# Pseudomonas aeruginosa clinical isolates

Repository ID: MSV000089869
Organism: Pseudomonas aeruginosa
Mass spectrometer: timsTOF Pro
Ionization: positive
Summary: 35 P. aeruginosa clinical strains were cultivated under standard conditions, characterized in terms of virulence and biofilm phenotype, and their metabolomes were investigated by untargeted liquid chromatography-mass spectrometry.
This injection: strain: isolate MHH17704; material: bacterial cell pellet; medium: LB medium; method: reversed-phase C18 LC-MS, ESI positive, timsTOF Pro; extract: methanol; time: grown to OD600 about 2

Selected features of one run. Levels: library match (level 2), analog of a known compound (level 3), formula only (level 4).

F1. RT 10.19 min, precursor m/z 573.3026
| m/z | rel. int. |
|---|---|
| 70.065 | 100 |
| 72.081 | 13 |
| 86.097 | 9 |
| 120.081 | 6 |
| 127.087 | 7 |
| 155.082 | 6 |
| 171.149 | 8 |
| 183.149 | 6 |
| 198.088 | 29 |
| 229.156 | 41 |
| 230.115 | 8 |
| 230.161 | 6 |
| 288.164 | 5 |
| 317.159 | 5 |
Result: Ion C28H41N6O7+, likely [M+H]+ of C28H40N6O7; structure open.
Annotated peaks: 70.065: C4H8N+; 72.081: C4H10N+; 86.097: C5H12N+; 120.081: C8H10N+; 127.087: C6H11N2O+; 155.082: C7H11N2O2+; 171.149: C9H19N2O+; 183.149: C10H19N2O+; 198.088: C8H12N3O3+; 229.156: C11H21N2O3+; 230.115: C9H16N3O4+

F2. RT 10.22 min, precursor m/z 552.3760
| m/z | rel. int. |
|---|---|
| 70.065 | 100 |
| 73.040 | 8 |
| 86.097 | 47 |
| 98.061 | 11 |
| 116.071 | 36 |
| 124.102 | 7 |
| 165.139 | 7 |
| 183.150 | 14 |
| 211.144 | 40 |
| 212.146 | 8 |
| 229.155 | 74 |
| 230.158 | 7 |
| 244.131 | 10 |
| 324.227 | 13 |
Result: Ion C28H50N5O6+, likely [M+H]+ of C28H49N5O6; structure open.
Annotated peaks: 70.065: C4H8N+; 73.040: C2H5N2O+; 86.097: C5H12N+; 98.061: C5H8NO+; 116.071: C5H10NO2+; 165.139: C10H17N2+; 183.150: C10H19N2O+; 211.144: C11H19N2O2+; 229.155: C11H21N2O3+
Structure candidates for C28H49N5O6 [M+H]+, most likely first: CC(C)CC(N)C(=O)N1CCCC1C(=O)NC(CC(C)C)C(=O)N1CCCC1C(=O)NC(CC(C)C)C(=O)O: 0.22; CCC(C)C(N)C(=O)N1CCCC1C(=O)NC(C(=O)N1CCCC1C(=O)NC(C(=O)O)C(C)CC)C(C)CC (in silico): 0.14; other: 0.64

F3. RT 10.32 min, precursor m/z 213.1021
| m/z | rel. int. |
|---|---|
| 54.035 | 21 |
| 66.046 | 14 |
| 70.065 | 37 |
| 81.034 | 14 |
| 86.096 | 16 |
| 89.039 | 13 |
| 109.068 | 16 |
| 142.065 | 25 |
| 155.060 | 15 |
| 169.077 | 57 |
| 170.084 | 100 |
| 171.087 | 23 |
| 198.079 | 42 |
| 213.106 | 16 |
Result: Ion C13H13N2O+, likely [M+H]+ of C13H12N2O; structure open.
Annotated peaks: 54.035: C3H4N+; 70.065: C4H8N+; 81.034: C5H5O+; 89.039: C7H5+; 142.065: C10H8N+ (C3H5NO lost); 155.060: C10H7N2+ (C3H6O lost); 169.077: C11H9N2+ (C2H4O lost); 170.084: C11H10N2+•; 198.079: C12H10N2O+•
Structure candidates for C13H12N2O [M+H]+, most likely first: Harmine, COc1ccc2c(c1)[nH]c1c(C)nccc12: 0.25; 6-Methoxyharman, COc1ccc2[nH]c3c(C)nccc3c2c1: 0.10; 7-methoxy-1-methyl-2H-pyrido[3,4-b]indole, COc1ccc2c3cc[nH]c(C)c-3nc2c1: 0.08; other: 0.57

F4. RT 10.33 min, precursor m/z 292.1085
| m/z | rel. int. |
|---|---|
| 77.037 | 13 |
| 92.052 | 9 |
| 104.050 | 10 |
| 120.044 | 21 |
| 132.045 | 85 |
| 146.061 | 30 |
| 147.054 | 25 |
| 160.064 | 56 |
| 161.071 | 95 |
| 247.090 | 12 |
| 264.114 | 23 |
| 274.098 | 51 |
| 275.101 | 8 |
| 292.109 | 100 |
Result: Ion C17H14N3O2+, likely [M+H]+ of C17H13N3O2; structure open.
Annotated peaks: 104.050: C7H6N+; 120.044: C7H6NO+; 132.045: C8H6NO+; 146.061: C9H8NO+; 160.064: C9H8N2O+•; 161.071: C9H9N2O+; 264.114: C16H14N3O+ (CO lost); 274.098: C17H12N3O+ (H2O lost); 292.109: C17H14N3O2+ (precursor)
Structure candidates for C17H13N3O2 [M+H]+, most likely first: O=C1Nc2ccccc2C1Cc1nc2ccccc2c(=O)[nH]1 (in silico): 0.13; O=c1c2ccccc2nc2n1C1Nc3ccccc3C1(O)C2: 0.08; other: 0.79

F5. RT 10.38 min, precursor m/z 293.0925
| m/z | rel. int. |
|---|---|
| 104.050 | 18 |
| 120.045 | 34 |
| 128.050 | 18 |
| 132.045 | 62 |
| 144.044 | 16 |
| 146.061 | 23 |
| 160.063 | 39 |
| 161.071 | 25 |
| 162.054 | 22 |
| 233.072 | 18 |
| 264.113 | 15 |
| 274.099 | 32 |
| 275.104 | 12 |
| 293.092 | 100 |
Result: Ion C17H13N2O3+, likely [M+H]+ of C17H12N2O3; structure open.
Annotated peaks: 104.050: C7H6N+; 120.045: C7H6NO+; 128.050: C9H6N+; 132.045: C8H6NO+; 146.061: C9H8NO+; 160.063: C9H8N2O+•; 161.071: C9H9N2O+; 162.054: C9H8NO2+; 233.072: C15H9N2O+ (C2H4O2 lost); 293.092: C17H13N2O3+ (precursor)
Structure candidates for C17H12N2O3 [M+H]+, most likely first: O=C1CC2(O)c3ccccc3N3C(=O)c4ccccc4N1C32: 0.07; 3-(1,2-benzoxazol-3-yl)-1-phenylpyrrolidine-2,5-dione, O=C1CC(c2noc3ccccc23)C(=O)N1c1ccccc1: 0.05; other: 0.88

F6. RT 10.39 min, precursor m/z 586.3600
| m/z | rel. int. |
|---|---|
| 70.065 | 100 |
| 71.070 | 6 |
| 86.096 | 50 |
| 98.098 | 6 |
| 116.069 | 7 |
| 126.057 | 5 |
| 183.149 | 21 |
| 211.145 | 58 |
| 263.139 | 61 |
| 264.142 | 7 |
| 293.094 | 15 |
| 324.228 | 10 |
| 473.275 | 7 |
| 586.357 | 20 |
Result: Ion C31H48N5O6+, likely [M+H]+ of C31H47N5O6; structure open.
Annotated peaks: 70.065: C4H8N+; 86.096: C5H12N+; 183.149: C10H19N2O+; 211.145: C11H19N2O2+; 263.139: C14H19N2O3+; 324.228: C17H30N3O3+; 473.275: C25H37N4O5+; 586.357: C31H48N5O6+ (precursor)
Structure candidates for C31H47N5O6 [M+H]+, most likely first: CC(C)CC(N)C(=O)N1CCCC1C(=O)NC(CC(C)C)C(=O)N1CCCC1C(=O)NC(Cc1ccccc1)C(=O)O: 0.27; CCC(C)C(NC(=O)C1CCCN1C(=O)C(N)CC(C)C)C(=O)N1CCCC1C(=O)NC(Cc1ccccc1)C(=O)O (in silico): 0.06; CCC(C)C(N)C(=O)N1CCCC1C(=O)NC(CC(C)C)C(=O)N1CCCC1C(=O)NC(Cc1ccccc1)C(=O)O (in silico): 0.03; other: 0.64

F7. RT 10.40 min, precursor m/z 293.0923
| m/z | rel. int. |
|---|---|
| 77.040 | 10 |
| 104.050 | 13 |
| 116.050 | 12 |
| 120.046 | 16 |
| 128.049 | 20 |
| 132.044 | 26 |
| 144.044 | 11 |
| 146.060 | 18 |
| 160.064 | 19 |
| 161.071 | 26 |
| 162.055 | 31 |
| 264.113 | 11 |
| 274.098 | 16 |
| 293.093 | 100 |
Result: Ion formula C17H13N2O3+; adduct and structure open.
Annotated peaks: 77.040: C6H5+; 104.050: C7H6N+; 116.050: C8H6N+; 128.049: C9H6N+; 132.044: C8H6NO+; 144.044: C9H6NO+; 146.060: C9H8NO+; 160.064: C9H8N2O+•; 161.071: C9H9N2O+; 162.055: C9H8NO2+; 293.093: C17H13N2O3+ (precursor)

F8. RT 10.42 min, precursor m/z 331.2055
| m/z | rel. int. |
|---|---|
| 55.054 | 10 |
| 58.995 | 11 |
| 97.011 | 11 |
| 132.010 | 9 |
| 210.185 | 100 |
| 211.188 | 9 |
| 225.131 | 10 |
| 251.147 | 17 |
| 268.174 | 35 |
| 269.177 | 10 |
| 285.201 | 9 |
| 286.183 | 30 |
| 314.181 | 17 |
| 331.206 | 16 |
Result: Ion formula C16H31N2O3S+; adduct and structure open. Class: Carboxylic acids and derivatives.
Annotated peaks: 55.054: C4H7+; 58.995: C2H3S+; 97.011: C5H5S+; 210.185: C13H24NO+; 225.131: C13H21OS+; 251.147: C15H23OS+ (CH8N2O2 lost); 268.174: C15H26NOS+ (CH5NO2 lost); 331.206: C16H31N2O3S+ (precursor)

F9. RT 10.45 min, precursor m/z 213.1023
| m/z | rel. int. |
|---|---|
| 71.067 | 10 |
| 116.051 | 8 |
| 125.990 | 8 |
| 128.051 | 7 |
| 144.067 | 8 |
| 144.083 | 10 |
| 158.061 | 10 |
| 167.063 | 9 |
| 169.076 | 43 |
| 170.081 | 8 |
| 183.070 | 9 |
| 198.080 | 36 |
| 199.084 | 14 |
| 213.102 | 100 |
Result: Ion C13H13N2O+, likely [M+H]+ of C13H12N2O; structure open.
Annotated peaks: 128.051: C9H6N+ (C4H7NO lost); 158.061: C10H8NO+ (C3H5N lost); 169.076: C11H9N2+ (C2H4O lost); 198.080: C12H10N2O+•; 213.102: C13H13N2O+ (precursor)
Structure candidates for C13H12N2O [M+H]+, most likely first: Harmine, COc1ccc2c(c1)[nH]c1c(C)nccc12: 0.25; 6-Methoxyharman, COc1ccc2[nH]c3c(C)nccc3c2c1: 0.11; 7-methoxy-1-methyl-2H-pyrido[3,4-b]indole, COc1ccc2c3cc[nH]c(C)c-3nc2c1: 0.07; other: 0.57

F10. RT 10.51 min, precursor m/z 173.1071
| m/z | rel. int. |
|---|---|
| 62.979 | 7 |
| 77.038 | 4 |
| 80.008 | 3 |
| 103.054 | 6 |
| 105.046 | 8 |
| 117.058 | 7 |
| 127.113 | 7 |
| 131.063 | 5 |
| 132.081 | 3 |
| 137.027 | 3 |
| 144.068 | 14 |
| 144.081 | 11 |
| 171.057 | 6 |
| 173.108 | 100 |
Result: Ion formula C11H13N2+; adduct and structure open.
Annotated peaks: 77.038: C6H5+ (C5H8N2 lost); 103.054: C8H7+ (C3H6N2 lost); 117.058: C8H7N+•; 132.081: C9H10N+ (C2H3N lost); 144.068: C9H8N2+•; 144.081: C10H10N+ (CH3N lost); 173.108: C11H13N2+ (precursor)

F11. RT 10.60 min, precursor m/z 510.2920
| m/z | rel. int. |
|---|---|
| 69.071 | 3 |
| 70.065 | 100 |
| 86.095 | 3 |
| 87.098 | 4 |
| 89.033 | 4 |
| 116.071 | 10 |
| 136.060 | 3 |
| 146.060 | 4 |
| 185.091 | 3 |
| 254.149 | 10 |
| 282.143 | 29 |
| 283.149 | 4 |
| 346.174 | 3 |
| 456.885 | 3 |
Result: Ion C24H40N5O7+, likely [M+H]+ of C24H39N5O7; structure open. Class: Polypeptides.
Annotated peaks: 70.065: C4H8N+; 116.071: C5H10NO2+
Structure candidates for C24H39N5O7 [M+H]+, most likely first: CCC(C)C(NC(=O)C1CCCN1C(=O)C(CO)NC(=O)C1CCCN1)C(=O)N1CCCC1C(=O)O (in silico): 0.16; CCC(C)C(NC(=O)C1CCCN1C(=O)C1CCCN1C(=O)C(N)CO)C(=O)N1CCCC1C(=O)O (in silico): 0.05; other: 0.79

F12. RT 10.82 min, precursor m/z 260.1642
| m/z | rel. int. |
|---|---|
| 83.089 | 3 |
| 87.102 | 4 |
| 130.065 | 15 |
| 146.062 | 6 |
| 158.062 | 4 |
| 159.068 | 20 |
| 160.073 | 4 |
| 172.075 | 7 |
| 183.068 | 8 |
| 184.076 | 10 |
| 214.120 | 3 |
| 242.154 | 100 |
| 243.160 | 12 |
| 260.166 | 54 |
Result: Ion C16H22NO2+, likely [M+H]+ of C16H21NO2; structure open. Class: Quinolines and derivatives.
Annotated peaks: 130.065: C9H8N+; 159.068: C10H9NO+•; 172.075: C11H10NO+ (C5H12O lost); 242.154: C16H20NO+ (H2O lost); 260.166: C16H22NO2+ (precursor)
Structure candidates for C16H21NO2 [M+H]+, most likely first: 2-(1-hydroxyheptyl)-1H-quinolin-4-one, CCCCCCC(O)c1cc(=O)c2ccccc2[nH]1: 0.41; 2-(7-hydroxyheptyl)-1H-quinolin-4-one, O=c1cc(CCCCCCCO)[nH]c2ccccc12: 0.04; 2-heptyl-3-hydroxy-3H-quinolin-4-one, CCCCCCCC1=Nc2ccccc2C(=O)C1O: 0.03; other: 0.52

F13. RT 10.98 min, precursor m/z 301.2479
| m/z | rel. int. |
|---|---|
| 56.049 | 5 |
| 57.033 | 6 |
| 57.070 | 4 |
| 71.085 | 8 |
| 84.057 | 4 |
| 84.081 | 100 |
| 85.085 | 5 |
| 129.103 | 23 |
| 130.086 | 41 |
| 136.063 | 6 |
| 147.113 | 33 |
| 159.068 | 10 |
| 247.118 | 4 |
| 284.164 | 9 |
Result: C16H32N2O3, [M+H]+: Lys-C10:0 or an isomer (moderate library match). CCCCCCCCCC(=O)NC(CCCCN)C(=O)O Alternative with the same formula: C10:0 N-Acyl Lysine (CCCCCCCCCC(=O)NCCCCC(N)C(=O)O).
Annotated peaks: 56.049: C3H6N+; 57.070: C4H9+; 71.085: C5H11+; 84.081: C5H10N+; 129.103: C6H13N2O+; 130.086: C6H12NO2+; 147.113: C6H15N2O2+

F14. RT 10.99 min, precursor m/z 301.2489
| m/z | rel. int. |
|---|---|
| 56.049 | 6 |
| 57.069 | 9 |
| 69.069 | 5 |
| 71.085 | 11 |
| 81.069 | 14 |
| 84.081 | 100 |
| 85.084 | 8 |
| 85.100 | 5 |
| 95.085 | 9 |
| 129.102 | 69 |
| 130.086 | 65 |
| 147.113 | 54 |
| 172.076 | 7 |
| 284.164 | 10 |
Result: Level 3: C16H32N2O3 | [M+H]+ | Lys-C10:0 or isomer | CCCCCCCCCC(=O)NC(CCCCN)C(=O)O Alternative with the same formula: C10:0 N-Acyl Lysine (CCCCCCCCCC(=O)NCCCCC(N)C(=O)O).
Annotated peaks: 56.049: C3H6N+; 69.069: C5H9+; 71.085: C5H11+; 81.069: C6H9+; 84.081: C5H10N+; 85.100: C6H13+; 95.085: C7H11+; 129.102: C6H13N2O+; 130.086: C6H12NO2+; 147.113: C6H15N2O2+

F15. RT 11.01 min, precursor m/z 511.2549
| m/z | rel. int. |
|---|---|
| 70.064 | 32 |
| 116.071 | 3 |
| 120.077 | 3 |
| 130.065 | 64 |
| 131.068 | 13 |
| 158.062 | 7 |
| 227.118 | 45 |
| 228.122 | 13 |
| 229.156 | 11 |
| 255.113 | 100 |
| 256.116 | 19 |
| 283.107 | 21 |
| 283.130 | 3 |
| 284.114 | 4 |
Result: Ion C27H35N4O6+, likely [M+H]+ of C27H34N4O6; structure open.
Annotated peaks: 70.064: C4H8N+; 130.065: C9H8N+; 227.118: C14H15N2O+; 229.156: C11H21N2O3+; 255.113: C15H15N2O2+; 283.107: C16H15N2O3+

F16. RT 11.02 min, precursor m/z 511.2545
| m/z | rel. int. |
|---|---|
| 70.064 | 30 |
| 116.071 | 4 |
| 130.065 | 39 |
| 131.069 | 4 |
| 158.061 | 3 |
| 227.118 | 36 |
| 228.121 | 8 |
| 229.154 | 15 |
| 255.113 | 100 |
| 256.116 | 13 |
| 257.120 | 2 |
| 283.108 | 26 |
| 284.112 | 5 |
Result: Ion C27H35N4O6+, likely [M+H]+ of C27H34N4O6; structure open.
Annotated peaks: 70.064: C4H8N+; 130.065: C9H8N+; 227.118: C14H15N2O+; 229.154: C11H21N2O3+; 255.113: C15H15N2O2+; 283.108: C16H15N2O3+

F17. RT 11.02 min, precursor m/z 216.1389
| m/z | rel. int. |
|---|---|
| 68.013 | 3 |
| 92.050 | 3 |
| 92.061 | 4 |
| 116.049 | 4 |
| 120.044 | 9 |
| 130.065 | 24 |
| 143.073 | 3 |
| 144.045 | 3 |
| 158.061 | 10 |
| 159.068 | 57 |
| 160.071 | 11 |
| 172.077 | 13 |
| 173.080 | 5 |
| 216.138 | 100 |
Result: Ion C14H18NO+, likely [M+H]+ of C14H17NO; structure open.
Annotated peaks: 68.013: C3H2NO+; 92.050: C6H6N+; 116.049: C8H6N+; 120.044: C7H6NO+ (C7H12 lost); 130.065: C9H8N+ (C5H10O lost); 144.045: C9H6NO+ (C5H12 lost); 158.061: C10H8NO+ (C4H10 lost); 159.068: C10H9NO+•; 172.077: C11H10NO+ (C3H8 lost); 216.138: C14H18NO+ (precursor)
Structure candidates for C14H17NO [M+H]+, most likely first: Pseudane V, CCCCCc1cc(=O)c2ccccc2[nH]1: 0.30; 2-isopentylquinoline-4-one, CC(C)CCc1cc(=O)c2ccccc2[nH]1: 0.14; CCC(C)Cc1cc(=O)c2ccccc2[nH]1 (in silico): 0.03; other: 0.53

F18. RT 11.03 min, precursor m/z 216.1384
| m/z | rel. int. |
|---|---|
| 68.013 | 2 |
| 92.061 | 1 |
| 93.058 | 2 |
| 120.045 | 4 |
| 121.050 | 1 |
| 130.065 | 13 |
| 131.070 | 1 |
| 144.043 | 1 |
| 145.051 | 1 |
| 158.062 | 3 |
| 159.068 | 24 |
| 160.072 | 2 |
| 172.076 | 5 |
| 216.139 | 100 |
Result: Ion C14H18NO+, likely [M+H]+ of C14H17NO; structure open.
Annotated peaks: 68.013: C3H2NO+; 120.045: C7H6NO+ (C7H12 lost); 130.065: C9H8N+ (C5H10O lost); 159.068: C10H9NO+•; 172.076: C11H10NO+ (C3H8 lost); 216.139: C14H18NO+ (precursor)
Structure candidates for C14H17NO [M+H]+, most likely first: Pseudane V, CCCCCc1cc(=O)c2ccccc2[nH]1: 0.30; 2-isopentylquinoline-4-one, CC(C)CCc1cc(=O)c2ccccc2[nH]1: 0.14; CCC(C)Cc1cc(=O)c2ccccc2[nH]1 (in silico): 0.03; other: 0.53

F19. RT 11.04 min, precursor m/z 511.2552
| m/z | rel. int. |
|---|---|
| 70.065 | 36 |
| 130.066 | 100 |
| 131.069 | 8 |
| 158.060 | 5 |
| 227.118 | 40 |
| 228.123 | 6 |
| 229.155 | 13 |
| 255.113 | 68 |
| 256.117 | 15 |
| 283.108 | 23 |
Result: Ion C27H35N4O6+, likely [M+H]+ of C27H34N4O6; structure open.
Annotated peaks: 70.065: C4H8N+; 130.066: C9H8N+; 158.060: C10H8NO+; 227.118: C14H15N2O+; 229.155: C11H21N2O3+; 255.113: C15H15N2O2+; 283.108: C16H15N2O3+

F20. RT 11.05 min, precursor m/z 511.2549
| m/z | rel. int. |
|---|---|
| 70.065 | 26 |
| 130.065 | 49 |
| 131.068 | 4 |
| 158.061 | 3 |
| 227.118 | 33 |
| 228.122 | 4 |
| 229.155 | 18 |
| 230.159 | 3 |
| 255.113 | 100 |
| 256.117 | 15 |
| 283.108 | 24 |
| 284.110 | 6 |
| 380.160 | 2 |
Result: Ion C27H35N4O6+, likely [M+H]+ of C27H34N4O6; structure open.
Annotated peaks: 70.065: C4H8N+; 130.065: C9H8N+; 227.118: C14H15N2O+; 229.155: C11H21N2O3+; 255.113: C15H15N2O2+; 283.108: C16H15N2O3+

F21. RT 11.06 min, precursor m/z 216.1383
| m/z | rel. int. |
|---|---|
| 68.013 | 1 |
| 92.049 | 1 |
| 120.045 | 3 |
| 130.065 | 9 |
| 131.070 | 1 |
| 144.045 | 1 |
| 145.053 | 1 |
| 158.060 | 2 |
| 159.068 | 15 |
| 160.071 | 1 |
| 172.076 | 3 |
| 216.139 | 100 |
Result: Ion C14H18NO+, likely [M+H]+ of C14H17NO; structure open. Class: Quinolines and derivatives.
Annotated peaks: 68.013: C3H2NO+; 92.049: C6H6N+; 120.045: C7H6NO+ (C7H12 lost); 130.065: C9H8N+ (C5H10O lost); 144.045: C9H6NO+ (C5H12 lost); 158.060: C10H8NO+ (C4H10 lost); 159.068: C10H9NO+•; 172.076: C11H10NO+ (C3H8 lost); 216.139: C14H18NO+ (precursor)
Structure candidates for C14H17NO [M+H]+, most likely first: Pseudane V, CCCCCc1cc(=O)c2ccccc2[nH]1: 0.30; 2-isopentylquinoline-4-one, CC(C)CCc1cc(=O)c2ccccc2[nH]1: 0.14; CCC(C)Cc1cc(=O)c2ccccc2[nH]1 (in silico): 0.03; other: 0.53

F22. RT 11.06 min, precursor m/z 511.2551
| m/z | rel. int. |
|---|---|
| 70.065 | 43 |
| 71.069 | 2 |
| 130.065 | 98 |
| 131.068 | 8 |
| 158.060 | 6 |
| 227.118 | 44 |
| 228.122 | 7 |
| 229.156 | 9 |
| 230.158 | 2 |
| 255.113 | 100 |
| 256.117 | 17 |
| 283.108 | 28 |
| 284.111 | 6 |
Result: Ion C27H35N4O6+, likely [M+H]+ of C27H34N4O6; structure open.
Annotated peaks: 70.065: C4H8N+; 130.065: C9H8N+; 158.060: C10H8NO+; 227.118: C14H15N2O+; 255.113: C15H15N2O2+; 283.108: C16H15N2O3+

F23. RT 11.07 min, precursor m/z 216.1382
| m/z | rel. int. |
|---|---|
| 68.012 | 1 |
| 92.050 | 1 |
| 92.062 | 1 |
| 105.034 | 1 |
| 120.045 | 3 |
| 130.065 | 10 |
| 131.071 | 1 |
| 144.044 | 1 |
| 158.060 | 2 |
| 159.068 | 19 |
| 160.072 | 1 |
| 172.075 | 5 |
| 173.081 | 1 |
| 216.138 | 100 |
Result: Ion C14H18NO+, likely [M+H]+ of C14H17NO; structure open. Class: Quinolines and derivatives.
Annotated peaks: 68.012: C3H2NO+; 120.045: C7H6NO+ (C7H12 lost); 130.065: C9H8N+ (C5H10O lost); 144.044: C9H6NO+ (C5H12 lost); 158.060: C10H8NO+ (C4H10 lost); 159.068: C10H9NO+•; 172.075: C11H10NO+ (C3H8 lost); 216.138: C14H18NO+ (precursor)
Structure candidates for C14H17NO [M+H]+, most likely first: Pseudane V, CCCCCc1cc(=O)c2ccccc2[nH]1: 0.30; 2-isopentylquinoline-4-one, CC(C)CCc1cc(=O)c2ccccc2[nH]1: 0.14; CCC(C)Cc1cc(=O)c2ccccc2[nH]1 (in silico): 0.03; other: 0.53

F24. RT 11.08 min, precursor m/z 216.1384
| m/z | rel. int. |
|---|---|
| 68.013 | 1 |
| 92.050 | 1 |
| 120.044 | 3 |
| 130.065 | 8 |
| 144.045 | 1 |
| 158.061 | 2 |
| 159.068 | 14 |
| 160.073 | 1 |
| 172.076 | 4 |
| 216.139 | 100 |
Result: Ion C14H18NO+, likely [M+H]+ of C14H17NO; structure open. Class: Quinolines and derivatives.
Annotated peaks: 68.013: C3H2NO+; 92.050: C6H6N+; 120.044: C7H6NO+ (C7H12 lost); 130.065: C9H8N+ (C5H10O lost); 144.045: C9H6NO+ (C5H12 lost); 158.061: C10H8NO+ (C4H10 lost); 159.068: C10H9NO+•; 172.076: C11H10NO+ (C3H8 lost); 216.139: C14H18NO+ (precursor)
Structure candidates for C14H17NO [M+H]+, most likely first: Pseudane V, CCCCCc1cc(=O)c2ccccc2[nH]1: 0.30; 2-isopentylquinoline-4-one, CC(C)CCc1cc(=O)c2ccccc2[nH]1: 0.14; CCC(C)Cc1cc(=O)c2ccccc2[nH]1 (in silico): 0.03; other: 0.53

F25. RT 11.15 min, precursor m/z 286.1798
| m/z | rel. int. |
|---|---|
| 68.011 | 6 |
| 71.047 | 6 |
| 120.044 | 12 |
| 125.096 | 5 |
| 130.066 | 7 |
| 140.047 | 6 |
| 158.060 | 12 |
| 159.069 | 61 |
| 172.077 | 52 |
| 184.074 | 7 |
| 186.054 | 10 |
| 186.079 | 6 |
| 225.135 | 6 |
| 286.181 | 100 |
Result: Ion C18H24NO2+, likely [M+H]+ of C18H23NO2; structure open. Class: Quinolines and derivatives.
Annotated peaks: 120.044: C7H6NO+; 125.096: C8H13O+; 158.060: C10H8NO+; 159.069: C10H9NO+•; 172.077: C11H10NO+; 286.181: C18H24NO2+ (precursor)
Structure candidates for C18H23NO2 [M+H]+, most likely first: CC(=O)CCCCCCCc1cc(=O)c2ccccc2[nH]1: 0.12; other: 0.88

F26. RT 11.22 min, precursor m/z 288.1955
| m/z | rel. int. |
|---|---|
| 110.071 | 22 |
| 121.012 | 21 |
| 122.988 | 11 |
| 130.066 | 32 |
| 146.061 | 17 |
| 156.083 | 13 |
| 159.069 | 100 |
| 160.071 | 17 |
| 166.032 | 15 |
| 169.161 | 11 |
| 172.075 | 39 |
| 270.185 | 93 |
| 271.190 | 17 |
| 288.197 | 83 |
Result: Ion formula C18H26NO2+; adduct and structure open. Class: Quinolines and derivatives.
Annotated peaks: 130.066: C9H8N+; 146.061: C9H8NO+; 159.069: C10H9NO+•; 172.075: C11H10NO+; 270.185: C18H24NO+ (H2O lost); 288.197: C18H26NO2+ (precursor)

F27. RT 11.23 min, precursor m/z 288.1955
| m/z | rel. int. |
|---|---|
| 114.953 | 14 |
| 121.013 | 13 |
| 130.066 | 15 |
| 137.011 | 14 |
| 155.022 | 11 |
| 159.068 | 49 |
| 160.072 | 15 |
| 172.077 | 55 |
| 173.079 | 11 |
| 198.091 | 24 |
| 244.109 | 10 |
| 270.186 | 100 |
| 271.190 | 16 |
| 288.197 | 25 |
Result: Ion formula C18H26NO2+; adduct and structure open.
Annotated peaks: 159.068: C10H9NO+•; 172.077: C11H10NO+; 270.186: C18H24NO+ (H2O lost); 288.197: C18H26NO2+ (precursor)

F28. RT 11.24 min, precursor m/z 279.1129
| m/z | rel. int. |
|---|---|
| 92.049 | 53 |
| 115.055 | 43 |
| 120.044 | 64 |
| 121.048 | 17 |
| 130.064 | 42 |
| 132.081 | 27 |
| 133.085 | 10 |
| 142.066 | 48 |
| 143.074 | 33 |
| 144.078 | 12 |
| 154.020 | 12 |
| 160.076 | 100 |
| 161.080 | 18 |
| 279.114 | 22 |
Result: Ion C17H15N2O2+, likely [M+H]+ of C17H14N2O2; structure open.
Annotated peaks: 92.049: C6H6N+; 115.055: C9H7+; 120.044: C7H6NO+; 132.081: C9H10N+; 142.066: C10H8N+; 143.074: C10H9N+•; 160.076: C10H10NO+; 279.114: C17H15N2O2+ (precursor)

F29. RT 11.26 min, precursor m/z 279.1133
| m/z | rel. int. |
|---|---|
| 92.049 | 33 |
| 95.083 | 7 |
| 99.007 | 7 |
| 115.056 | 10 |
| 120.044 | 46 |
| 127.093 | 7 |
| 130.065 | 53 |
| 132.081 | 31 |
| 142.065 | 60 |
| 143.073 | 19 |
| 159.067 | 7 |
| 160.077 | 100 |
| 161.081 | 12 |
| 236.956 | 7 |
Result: Ion C17H15N2O2+, likely [M+H]+ of C17H14N2O2; structure open.
Annotated peaks: 92.049: C6H6N+; 120.044: C7H6NO+; 130.065: C9H8N+; 132.081: C9H10N+; 142.065: C10H8N+; 143.073: C10H9N+•; 160.077: C10H10NO+

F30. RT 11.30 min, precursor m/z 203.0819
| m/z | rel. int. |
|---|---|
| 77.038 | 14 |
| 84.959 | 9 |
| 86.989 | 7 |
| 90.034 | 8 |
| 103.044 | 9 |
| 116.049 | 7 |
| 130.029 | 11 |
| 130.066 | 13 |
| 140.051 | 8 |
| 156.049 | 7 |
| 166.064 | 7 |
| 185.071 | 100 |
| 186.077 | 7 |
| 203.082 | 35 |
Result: Ion C11H11N2O2+, likely [M+H]+ of C11H10N2O2; structure open.
Annotated peaks: 77.038: C6H5+; 90.034: C6H4N+; 116.049: C8H6N+ (C3H5NO2 lost); 130.066: C9H8N+ (C2H3NO2 lost); 185.071: C11H9N2O+ (H2O lost); 203.082: C11H11N2O2+ (precursor)
Structure candidates for C11H10N2O2 [M+H]+, most likely first: Vasicinone, O=c1c2ccccc2nc2n1CCC2O: 0.25; other: 0.75

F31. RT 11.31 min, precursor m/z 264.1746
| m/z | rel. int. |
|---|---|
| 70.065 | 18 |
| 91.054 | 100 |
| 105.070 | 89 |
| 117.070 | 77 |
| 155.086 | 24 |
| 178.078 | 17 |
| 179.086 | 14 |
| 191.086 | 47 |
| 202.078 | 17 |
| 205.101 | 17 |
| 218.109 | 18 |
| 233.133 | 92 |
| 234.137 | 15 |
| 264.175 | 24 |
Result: Level 2: Nortriptyline | C19H21N | [M+H]+ | CNCCC=C1c2ccccc2CCc2ccccc21. (Benzenoids / Dibenzocycloheptenes).
Annotated peaks: 70.065: C4H8N+; 91.054: C7H7+ benzyl/tropylium; 105.070: C8H9+; 117.070: C9H9+; 155.086: C12H11+; 178.078: C14H10+•; 179.086: C14H11+ (C5H11N lost); 191.086: C15H11+ (C4H11N lost); 205.101: C16H13+ (*C=C1c2ccccc2CCc2ccccc21); 218.109: C17H14+•; 233.133: C18H17+ (CH5N lost); 264.175: C19H22N+ (precursor)

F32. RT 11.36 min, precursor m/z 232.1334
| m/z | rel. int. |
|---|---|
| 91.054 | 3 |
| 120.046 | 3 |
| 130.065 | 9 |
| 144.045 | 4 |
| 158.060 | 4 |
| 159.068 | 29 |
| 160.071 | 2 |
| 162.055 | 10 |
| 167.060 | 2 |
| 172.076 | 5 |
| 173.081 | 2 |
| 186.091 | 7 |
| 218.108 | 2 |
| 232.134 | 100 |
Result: Ion C14H18NO2+, likely [M+H]+ of C14H17NO2; structure open.
Annotated peaks: 91.054: C7H7+; 130.065: C9H8N+; 144.045: C9H6NO+ (C5H12O lost); 158.060: C10H8NO+ (C4H10O lost); 159.068: C10H9NO+•; 162.055: C9H8NO2+ (C5H10 lost); 172.076: C11H10NO+ (C3H8O lost); 186.091: C12H12NO+ (C2H6O lost); 232.134: C14H18NO2+ (precursor)
Structure candidates for C14H17NO2 [M+H]+, most likely first: 1-hydroxy-2-pentylquinolin-4-one, CCCCCc1cc(=O)c2ccccc2n1O: 0.33; other: 0.67

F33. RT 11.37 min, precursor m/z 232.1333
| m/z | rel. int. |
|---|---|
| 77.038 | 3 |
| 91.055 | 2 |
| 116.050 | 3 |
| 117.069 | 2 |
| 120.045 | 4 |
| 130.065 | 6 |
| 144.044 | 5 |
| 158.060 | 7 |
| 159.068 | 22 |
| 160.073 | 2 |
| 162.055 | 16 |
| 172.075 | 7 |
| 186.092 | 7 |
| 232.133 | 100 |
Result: Ion C14H18NO2+, likely [M+H]+ of C14H17NO2; structure open. Class: Quinolines and derivatives.
Annotated peaks: 77.038: C6H5+; 91.055: C7H7+; 116.050: C8H6N+; 117.069: C9H9+; 120.045: C7H6NO+; 130.065: C9H8N+; 144.044: C9H6NO+ (C5H12O lost); 158.060: C10H8NO+ (C4H10O lost); 159.068: C10H9NO+•; 162.055: C9H8NO2+ (C5H10 lost); 172.075: C11H10NO+ (C3H8O lost); 186.092: C12H12NO+ (C2H6O lost); 232.133: C14H18NO2+ (precursor)
Structure candidates for C14H17NO2 [M+H]+, most likely first: 1-hydroxy-2-pentylquinolin-4-one, CCCCCc1cc(=O)c2ccccc2n1O: 0.33; other: 0.67
